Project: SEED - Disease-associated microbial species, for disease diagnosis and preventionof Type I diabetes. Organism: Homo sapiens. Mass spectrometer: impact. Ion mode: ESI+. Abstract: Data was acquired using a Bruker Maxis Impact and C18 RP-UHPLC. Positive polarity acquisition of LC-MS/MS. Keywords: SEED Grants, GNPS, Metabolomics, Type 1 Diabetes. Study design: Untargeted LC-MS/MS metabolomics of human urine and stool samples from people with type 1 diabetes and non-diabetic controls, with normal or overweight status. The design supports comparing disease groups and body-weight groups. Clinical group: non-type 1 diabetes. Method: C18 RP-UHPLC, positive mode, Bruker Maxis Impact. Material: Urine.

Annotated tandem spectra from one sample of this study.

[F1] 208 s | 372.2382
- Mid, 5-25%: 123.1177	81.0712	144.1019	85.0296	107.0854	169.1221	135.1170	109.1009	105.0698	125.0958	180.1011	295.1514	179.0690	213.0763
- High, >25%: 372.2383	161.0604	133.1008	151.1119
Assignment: [M+H]+ of CAR 12:2;O2, C19H33NO6 (rule-based lipid annotation).
Peak assignments: m/z 105.0698 C8H9+; m/z 107.0854 C8H11+; m/z 109.1009 C8H13+; m/z 123.1177 C9H15+; m/z 125.0958 C8H13O+; m/z 133.1008 C10H13+; m/z 135.1170 C10H15+; m/z 144.1019 C7H14NO2+; m/z 151.1119 C10H15O+; m/z 161.0604 C10H9O2+; m/z 169.1221 C10H17O2+; m/z 180.1011 C10H14NO2+; m/z 213.0763 C10H13O5+; m/z 372.2383 C19H34NO6+ (precursor)

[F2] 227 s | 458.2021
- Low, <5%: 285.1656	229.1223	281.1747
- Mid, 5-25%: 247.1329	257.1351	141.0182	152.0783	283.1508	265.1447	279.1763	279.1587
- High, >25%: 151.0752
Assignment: Likely formula C21H28O10 ([M+NH4]+, ion C21H32NO10+). Likely class: Organooxygen compounds. Estimated probability 0.95.
Peak assignments: m/z 141.0182 C6H5O4+; m/z 151.0752 C9H11O2+; m/z 229.1223 C15H17O2+; m/z 247.1329 C15H19O3+; m/z 279.1587 C16H23O4+; m/z 281.1747 C16H25O4+
Possible structures for C21H28O10 [M+NH4]+ (probability): 45% gamma-CEHC glucuronide, Cc1c(OC2OC(C(=O)O)C(O)C(O)C2O)cc2c(c1C)OC(C)(CCC(=O)O)CC2; 55% none of these

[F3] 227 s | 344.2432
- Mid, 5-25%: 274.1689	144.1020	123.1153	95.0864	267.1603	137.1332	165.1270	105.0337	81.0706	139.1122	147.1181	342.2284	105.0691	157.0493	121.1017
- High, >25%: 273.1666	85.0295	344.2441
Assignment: CAR 11:1;O, C18H33NO5, [M+H]+; acylcarnitine by its class-specific fragments.
Peak assignments: m/z 81.0706 C6H9+; m/z 95.0864 C7H11+; m/z 105.0337 C7H5O+; m/z 105.0691 C8H9+; m/z 121.1017 C9H13+; m/z 137.1332 C10H17+; m/z 139.1122 C9H15O+; m/z 144.1020 C7H14NO2+; m/z 157.0493 C7H9O4+; m/z 165.1270 C11H17O+; m/z 344.2441 C18H34NO5+ (precursor)

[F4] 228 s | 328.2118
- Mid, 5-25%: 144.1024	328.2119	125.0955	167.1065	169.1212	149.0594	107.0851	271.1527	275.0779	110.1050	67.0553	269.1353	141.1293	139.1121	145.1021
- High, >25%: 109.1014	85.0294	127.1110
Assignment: Fragments are those of a acylcarnitine. Mass fits CAR 10:2;O, C17H29NO5, as [M+H]+.
Peak assignments: m/z 85.0294 C4H5O2+; m/z 107.0851 C8H11+; m/z 109.1014 C8H13+; m/z 125.0955 C8H13O+; m/z 127.1110 C8H15O+; m/z 139.1121 C9H15O+; m/z 144.1024 C7H14NO2+; m/z 145.1021 C11H13+; m/z 149.0594 C9H9O2+; m/z 167.1065 C10H15O2+; m/z 328.2119 C17H30NO5+ (precursor)

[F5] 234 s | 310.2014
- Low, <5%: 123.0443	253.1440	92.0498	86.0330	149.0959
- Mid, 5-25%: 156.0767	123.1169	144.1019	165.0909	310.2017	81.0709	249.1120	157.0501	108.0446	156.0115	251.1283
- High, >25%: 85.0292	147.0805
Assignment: Lipid: CAR 10:3 (C17H27NO4, [M+H]+).
Peak assignments: m/z 81.0709 C6H9+; m/z 85.0292 C4H5O2+; m/z 92.0498 C6H6N+; m/z 108.0446 C6H6NO+; m/z 123.0443 C7H7O2+; m/z 123.1169 C9H15+; m/z 144.1019 C7H14NO2+; m/z 147.0805 C10H11O+; m/z 149.0959 C10H13O+; m/z 157.0501 C7H9O4+; m/z 165.0909 C10H13O2+; m/z 251.1283 C14H19O4+; m/z 253.1440 C14H21O4+; m/z 310.2017 C17H28NO4+ (precursor)

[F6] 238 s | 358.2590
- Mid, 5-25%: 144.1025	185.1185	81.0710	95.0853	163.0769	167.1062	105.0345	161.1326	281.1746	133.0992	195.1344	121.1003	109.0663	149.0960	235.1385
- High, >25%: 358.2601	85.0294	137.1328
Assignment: Level 3: CAR 12:1;O | C19H35NO5 | [M+H]+.
Peak assignments: m/z 85.0294 C4H5O2+; m/z 95.0853 C7H11+; m/z 105.0345 C7H5O+; m/z 121.1003 C9H13+; m/z 137.1328 C10H17+; m/z 144.1025 C7H14NO2+; m/z 149.0960 C10H13O+; m/z 161.1326 C12H17+; m/z 167.1062 C10H15O2+; m/z 281.1746 C16H25O4+; m/z 358.2601 C19H36NO5+ (precursor)

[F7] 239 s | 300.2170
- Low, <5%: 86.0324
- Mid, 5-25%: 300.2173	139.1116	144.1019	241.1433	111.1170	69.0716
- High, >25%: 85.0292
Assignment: acylcarnitine; CAR 9:1; C16H29NO4; [M+H]+.
Peak assignments: m/z 85.0292 C4H5O2+; m/z 111.1170 C8H15+; m/z 139.1116 C9H15O+; m/z 144.1019 C7H14NO2+; m/z 241.1433 C13H21O4+; m/z 300.2173 C16H30NO4+ (precursor)

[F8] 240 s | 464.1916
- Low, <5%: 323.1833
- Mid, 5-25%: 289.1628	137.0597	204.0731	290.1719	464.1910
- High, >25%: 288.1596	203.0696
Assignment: Likely formula C23H29NO9 ([M+H]+, ion C23H30NO9+). Likely class: Organooxygen compounds. Estimated probability 0.93.
Peak assignments: m/z 137.0597 C8H9O2+; m/z 203.0696 C12H11O3+; m/z 288.1596 C17H22NO3+; m/z 464.1910 C23H30NO9+ (precursor)
Possible structures for C23H29NO9 [M+H]+ (probability): 20% COc1cc(C=CC=CC(=O)N2CCCCC2)ccc1OC1OC(C(=O)O)C(O)C(O)C1O (in silico); 80% none of these

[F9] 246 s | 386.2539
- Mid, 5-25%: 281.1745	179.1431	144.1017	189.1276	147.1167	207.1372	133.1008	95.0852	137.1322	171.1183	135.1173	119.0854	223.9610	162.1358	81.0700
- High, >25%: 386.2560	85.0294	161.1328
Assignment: acylcarnitine; CAR 13:2;O2; C20H35NO6; [M+H]+.
Peak assignments: m/z 81.0700 C6H9+; m/z 85.0294 C4H5O2+; m/z 95.0852 C7H11+; m/z 119.0854 C9H11+; m/z 133.1008 C10H13+; m/z 135.1173 C10H15+; m/z 137.1322 C10H17+; m/z 144.1017 C7H14NO2+; m/z 147.1167 C11H15+; m/z 161.1328 C12H17+; m/z 179.1431 C12H19O+; m/z 189.1276 C13H17O+; m/z 207.1372 C13H19O2+; m/z 281.1745 C16H25O4+; m/z 386.2560 C20H36NO6+ (precursor)

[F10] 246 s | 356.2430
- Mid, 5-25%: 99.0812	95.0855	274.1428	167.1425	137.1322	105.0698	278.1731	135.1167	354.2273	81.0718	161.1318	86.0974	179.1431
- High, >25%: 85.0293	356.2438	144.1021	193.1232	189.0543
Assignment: CAR 12:2;O, C19H33NO5, [M+H]+; acylcarnitine by its class-specific fragments.
Peak assignments: m/z 85.0293 C4H5O2+; m/z 86.0974 C5H12N+; m/z 95.0855 C7H11+; m/z 99.0812 C6H11O+; m/z 105.0698 C8H9+; m/z 135.1167 C10H15+; m/z 137.1322 C10H17+; m/z 144.1021 C7H14NO2+; m/z 161.1318 C12H17+; m/z 167.1425 C11H19O+; m/z 179.1431 C12H19O+; m/z 189.0543 C11H9O3+; m/z 193.1232 C12H17O2+; m/z 356.2438 C19H34NO5+ (precursor)

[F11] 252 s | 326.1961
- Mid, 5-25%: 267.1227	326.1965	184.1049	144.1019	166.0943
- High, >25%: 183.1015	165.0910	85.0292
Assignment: Lipid: CAR 10:3;O (C17H27NO5, [M+H]+).
Peak assignments: m/z 85.0292 C4H5O2+; m/z 144.1019 C7H14NO2+; m/z 165.0910 C10H13O2+; m/z 183.1015 C10H15O3+; m/z 267.1227 C14H19O5+; m/z 326.1965 C17H28NO5+ (precursor)

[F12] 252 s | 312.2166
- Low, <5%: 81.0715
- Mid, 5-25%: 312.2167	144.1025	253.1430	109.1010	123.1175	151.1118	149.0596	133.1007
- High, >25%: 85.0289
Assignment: acylcarnitine; CAR 10:2; C17H29NO4; [M+H]+.
Peak assignments: m/z 85.0289 C4H5O2+; m/z 109.1010 C8H13+; m/z 123.1175 C9H15+; m/z 133.1007 C10H13+; m/z 144.1025 C7H14NO2+; m/z 149.0596 C9H9O2+; m/z 151.1118 C10H15O+; m/z 253.1430 C14H21O4+; m/z 312.2167 C17H30NO4+ (precursor)
